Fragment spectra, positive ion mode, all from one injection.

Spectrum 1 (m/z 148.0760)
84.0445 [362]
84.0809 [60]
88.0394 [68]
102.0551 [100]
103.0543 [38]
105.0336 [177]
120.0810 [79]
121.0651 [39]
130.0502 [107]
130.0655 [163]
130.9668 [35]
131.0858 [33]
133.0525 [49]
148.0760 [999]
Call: Composition C9H10NO+; not identified further. Confidence 0.96. Eluted at 1.1 min.
Annotated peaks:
  84.0445 C4H6NO+ (loss of C5H4)
  103.0543 C8H7+ (loss of CH3NO)
  105.0336 C7H5O+ (loss of C2H5N)
  120.0810 C8H10N+ (loss of CO)
  121.0651 C8H9O+ (loss of HCN)
  130.0655 C9H8N+ (loss of H2O)
  133.0525 C8H7NO+•
  148.0760 C9H10NO+ (precursor)

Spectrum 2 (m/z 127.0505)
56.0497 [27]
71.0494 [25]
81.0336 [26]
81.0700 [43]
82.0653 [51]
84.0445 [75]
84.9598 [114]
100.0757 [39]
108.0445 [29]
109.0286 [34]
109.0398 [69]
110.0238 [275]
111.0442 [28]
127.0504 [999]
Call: Likely formula C5H6N2O2 ([M+H]+, ion C5H7N2O2+). Confidence 0.93. Eluted at 0.5 min.
Annotated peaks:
  56.0497 C3H6N+ (loss of C2HNO2)
  71.0494 C4H7O+ (loss of CN2O)
  84.0445 C4H6NO+ (loss of HNCO)
  109.0398 C5H5N2O+ (loss of H2O)
  110.0238 C5H4NO2+ (loss of NH3)
  127.0504 C5H7N2O2+ (precursor)
Structure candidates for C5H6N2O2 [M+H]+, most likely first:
  Thymine, Cc1cnc(O)nc1O, p=0.41
  6-methyl-1H-pyrimidine-2,4-dione, Cc1cc(=O)[nH]c(=O)[nH]1, p=0.06
  none of these, p=0.53

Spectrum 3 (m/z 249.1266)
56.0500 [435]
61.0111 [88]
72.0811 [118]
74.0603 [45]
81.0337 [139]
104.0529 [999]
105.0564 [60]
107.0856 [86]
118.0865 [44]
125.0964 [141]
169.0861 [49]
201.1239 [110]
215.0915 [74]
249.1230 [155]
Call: Tentative: met-val (C10H20N2O3S, [M+H]+), OC(=O)C(NC(=O)C(N)CCSC)C(C)C, or a close isomer. Class: Organic acids and derivatives / Carboxylic acids and derivatives. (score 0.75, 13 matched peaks). Eluted at 0.6 min.
Annotated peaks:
  56.0500 C3H6N+
  61.0111 C2H5S+
  72.0811 C4H10N+
  74.0603 C3H8NO+
  104.0529 C4H10NS+
  118.0865 C5H12NO2+
  201.1239 C9H17N2O3+ (loss of CH4S)

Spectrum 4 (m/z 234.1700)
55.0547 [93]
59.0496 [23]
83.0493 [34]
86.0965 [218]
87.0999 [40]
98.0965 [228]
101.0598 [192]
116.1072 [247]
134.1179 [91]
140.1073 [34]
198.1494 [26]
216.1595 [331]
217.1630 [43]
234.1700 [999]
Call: Likely formula C11H23NO4 ([M+H]+, ion C11H24NO4+). Confidence 0.97. Eluted at 0.4 min.
Annotated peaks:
  55.0547 C4H7+
  59.0496 C3H7O+
  83.0493 C5H7O+
  86.0965 C5H12N+
  98.0965 C6H12N+
  101.0598 C5H9O2+
  116.1072 C6H14NO+
  134.1179 C6H16NO2+
  140.1073 C8H14NO+ (loss of C3H10O3)
  198.1494 C11H20NO2+ (loss of 2 H2O)
  216.1595 C11H22NO3+ (loss of H2O)
  234.1700 C11H24NO4+ (precursor)
Structure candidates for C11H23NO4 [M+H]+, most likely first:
  CC(O)CN(CCCCC(=O)O)CC(C)O (in silico), p=0.11
  none of these, p=0.89

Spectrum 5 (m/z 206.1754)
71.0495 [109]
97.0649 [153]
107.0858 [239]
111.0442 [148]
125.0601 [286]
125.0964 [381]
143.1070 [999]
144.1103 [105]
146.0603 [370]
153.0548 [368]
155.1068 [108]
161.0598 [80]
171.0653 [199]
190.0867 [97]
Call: Likely formula C10H20O3 ([M+NH4]+, ion C10H24NO3+). Confidence 0.93. Eluted at 0.9 min.
Annotated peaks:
  71.0495 C4H7O+
  97.0649 C6H9O+
  107.0858 C8H11+ (loss of C2H13NO3)
  125.0964 C8H13O+ (loss of C2H11NO2)
  143.1070 C8H15O2+ (loss of C2H9NO)

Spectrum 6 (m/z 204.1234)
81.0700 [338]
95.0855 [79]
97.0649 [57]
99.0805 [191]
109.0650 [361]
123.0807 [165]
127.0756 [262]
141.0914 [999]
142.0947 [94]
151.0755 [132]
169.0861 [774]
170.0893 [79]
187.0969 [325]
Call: Level 3: related to the [M+NH4]+ ion of gamma-Octanolactone, CCCCC1CCC(=O)O1, with +CO2 (+43.9898 Da). (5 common, 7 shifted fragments) So [M+NH4]+ of C9H14O4. The formula is firmer than the structure. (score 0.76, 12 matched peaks). Eluted at 0.9 min.
Annotated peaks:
  81.0700 C6H9+
  127.0756 C7H11O2+ (loss of C2H7NO2)
  141.0914 C8H13O2+ (loss of CH5NO2)
  151.0755 C9H11O2+ (loss of 2 H2O + NH3)
  169.0861 C9H13O3+ (loss of H2O + NH3)
  187.0969 C9H15O4+ (loss of NH3)

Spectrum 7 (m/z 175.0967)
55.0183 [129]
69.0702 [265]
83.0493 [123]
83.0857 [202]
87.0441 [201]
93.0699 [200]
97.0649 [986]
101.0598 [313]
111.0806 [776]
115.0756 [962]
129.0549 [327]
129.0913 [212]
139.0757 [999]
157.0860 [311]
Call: Likely formula C8H14O4 ([M+H]+, ion C8H15O4+). Confidence 0.92. Eluted at 0.5 min.
Annotated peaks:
  55.0183 C3H3O+
  69.0702 C5H9+
  83.0493 C5H7O+ (loss of C3H8O3)
  83.0857 C6H11+ (loss of C2H4O4)
  87.0441 C4H7O2+ (loss of C4H8O2)
  93.0699 C7H9+ (loss of CH6O4)
  97.0649 C6H9O+ (loss of C2H6O3)
  101.0598 C5H9O2+ (loss of C3H6O2)
  111.0806 C7H11O+ (loss of CH2O2 + H2O)
  115.0756 C6H11O2+ (loss of C2H4O2)
  129.0549 C6H9O3+ (loss of C2H6O)
  129.0913 C7H13O2+ (loss of CH2O2)
  139.0757 C8H11O2+ (loss of 2 H2O)
  157.0860 C8H13O3+ (loss of H2O)

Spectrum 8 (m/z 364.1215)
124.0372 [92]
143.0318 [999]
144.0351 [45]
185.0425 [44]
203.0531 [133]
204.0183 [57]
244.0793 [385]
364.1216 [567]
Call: Likely formula C12H23NO10 ([M+Na]+, ion C12H23NNaO10+). Confidence 0.97. Eluted at 0.2 min.
Annotated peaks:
  124.0372 C4H7NNaO2+
  143.0318 C4H8NaO4+
  185.0425 C6H10NaO5+
  203.0531 C6H12NaO6+
  244.0793 C8H15NNaO6+
  364.1216 C12H23NNaO10+ (precursor)

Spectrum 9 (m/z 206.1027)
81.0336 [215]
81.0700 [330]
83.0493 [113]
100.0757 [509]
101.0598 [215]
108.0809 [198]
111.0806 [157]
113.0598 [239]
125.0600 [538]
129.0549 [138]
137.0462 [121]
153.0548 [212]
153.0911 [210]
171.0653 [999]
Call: Composition C8H16NO5+; not identified further. Confidence 0.98. Eluted at 0.6 min.
Annotated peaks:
  81.0336 C5H5O+
  81.0700 C6H9+
  83.0493 C5H7O+
  101.0598 C5H9O2+
  111.0806 C7H11O+ (loss of CH5NO4)
  113.0598 C6H9O2+ (loss of C2H7NO3)
  125.0600 C7H9O2+ (loss of CH7NO3)
  129.0549 C6H9O3+ (loss of C2H7NO2)
  153.0548 C8H9O3+ (loss of 2 H2O + NH3)
  171.0653 C8H11O4+ (loss of H2O + NH3)

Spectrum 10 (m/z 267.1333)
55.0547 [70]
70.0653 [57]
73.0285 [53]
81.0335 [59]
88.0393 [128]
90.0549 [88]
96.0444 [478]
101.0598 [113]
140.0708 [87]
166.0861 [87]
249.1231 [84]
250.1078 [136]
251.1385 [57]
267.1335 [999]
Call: Composition C13H19N2O4+; not identified further. Confidence 0.93. Eluted at 0.7 min.
Annotated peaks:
  55.0547 C4H7+
  70.0653 C4H8N+
  73.0285 C3H5O2+
  81.0335 C5H5O+
  88.0393 C3H6NO2+
  90.0549 C3H8NO2+
  96.0444 C5H6NO+
  101.0598 C5H9O2+
  140.0708 C7H10NO2+
  166.0861 C9H12NO2+
  249.1231 C13H17N2O3+ (loss of H2O)
  250.1078 C13H16NO4+ (loss of NH3)
  267.1335 C13H19N2O4+ (precursor)

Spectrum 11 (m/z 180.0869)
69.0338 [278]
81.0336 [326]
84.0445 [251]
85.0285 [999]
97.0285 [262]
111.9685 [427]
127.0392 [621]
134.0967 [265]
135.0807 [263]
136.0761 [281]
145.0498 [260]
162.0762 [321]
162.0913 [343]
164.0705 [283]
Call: Composition C6H14NO5+; not identified further. Confidence 0.91. Eluted at 0.6 min.
Annotated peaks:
  69.0338 C4H5O+
  81.0336 C5H5O+ (loss of CH9NO4)
  84.0445 C4H6NO+ (loss of C2H8O4)
  85.0285 C4H5O2+ (loss of C2H9NO3)
  97.0285 C5H5O2+ (loss of CH9NO3)
  127.0392 C6H7O3+ (loss of 2 H2O + NH3)
  145.0498 C6H9O4+ (loss of H2O + NH3)
  162.0762 C6H12NO4+ (loss of H2O)
Structure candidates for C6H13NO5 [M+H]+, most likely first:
  Fructosamine, NCC1(O)OCC(O)C(O)C1O, p=0.05
  2-amino-3,4,5,6-tetrahydroxyhexanal, NC(C=O)C(O)C(O)C(O)CO, p=0.04
  Glucosamine, NC1C(O)OC(CO)C(O)C1O, p=0.03
  none of these, p=0.88

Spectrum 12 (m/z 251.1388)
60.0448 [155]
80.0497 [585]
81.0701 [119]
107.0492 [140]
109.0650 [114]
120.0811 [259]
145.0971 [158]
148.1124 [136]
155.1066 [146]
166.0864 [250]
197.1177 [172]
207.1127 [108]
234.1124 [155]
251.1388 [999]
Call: Ion formula probably C13H19N2O3+. Confidence 0.57. Eluted at 0.8 min.
Annotated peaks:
  60.0448 C2H6NO+
  80.0497 C5H6N+
  81.0701 C6H9+
  107.0492 C7H7O+
  109.0650 C7H9O+
  120.0811 C8H10N+
  145.0971 C6H13N2O2+
  148.1124 C10H14N+
  155.1066 C9H15O2+ (loss of C4H4N2O)
  166.0864 C9H12NO2+ (loss of C4H7NO)
  197.1177 C11H17O3+ (loss of C2H2N2)
  207.1127 C11H15N2O2+ (loss of C2H4O)
  234.1124 C13H16NO3+ (loss of NH3)
  251.1388 C13H19N2O3+ (precursor)

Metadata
Species: Homo sapiens
Mass spectrometer: Q Exactive
Study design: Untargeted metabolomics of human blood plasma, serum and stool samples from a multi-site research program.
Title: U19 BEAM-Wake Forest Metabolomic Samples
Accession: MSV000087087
